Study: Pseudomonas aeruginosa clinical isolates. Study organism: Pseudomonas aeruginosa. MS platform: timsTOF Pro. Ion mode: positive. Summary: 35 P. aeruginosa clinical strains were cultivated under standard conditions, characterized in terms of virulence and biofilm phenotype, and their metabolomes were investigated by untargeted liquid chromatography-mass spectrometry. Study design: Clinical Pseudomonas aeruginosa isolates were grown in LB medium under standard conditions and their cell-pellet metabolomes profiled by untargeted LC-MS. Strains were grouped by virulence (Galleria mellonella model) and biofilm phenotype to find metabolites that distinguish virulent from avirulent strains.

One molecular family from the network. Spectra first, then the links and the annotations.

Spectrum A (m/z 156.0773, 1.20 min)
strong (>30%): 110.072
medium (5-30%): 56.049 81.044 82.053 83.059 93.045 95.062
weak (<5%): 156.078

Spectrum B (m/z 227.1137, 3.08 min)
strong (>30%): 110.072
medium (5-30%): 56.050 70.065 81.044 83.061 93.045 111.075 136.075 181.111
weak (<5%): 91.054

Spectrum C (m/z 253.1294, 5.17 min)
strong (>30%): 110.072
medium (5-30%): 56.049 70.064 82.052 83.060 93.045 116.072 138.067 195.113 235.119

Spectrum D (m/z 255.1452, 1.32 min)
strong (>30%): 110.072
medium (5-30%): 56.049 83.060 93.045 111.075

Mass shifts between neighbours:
D vs A: delta m/z 99.068, +C5H9NO
B vs A: delta m/z 71.036, +C3H5NO
C vs A: delta m/z 97.052, +C5H7NO

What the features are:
A: C6H9N3O2, seen as [M+H]+. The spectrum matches histidine, NC(Cc1c[nH]cn1)C(=O)O (MSI level 2). Class: Organic acids and derivatives / Carboxylic acids and derivatives.
D: Formula C11H18N4O3, ion [M+H]+. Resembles histidyl-dl-valine (CC(C)C(NC(=O)C(N)Cc1c[nH]cn1)C(=O)O) but not peak for peak; possibly an isomer. Class: Carboxylic acids and derivatives.
B: Composition C9H15N4O3+; not identified further. Likely class: Carboxylic acids and derivatives.
C: Composition C11H17N4O3+; not identified further. Likely class: Carboxylic acids and derivatives.
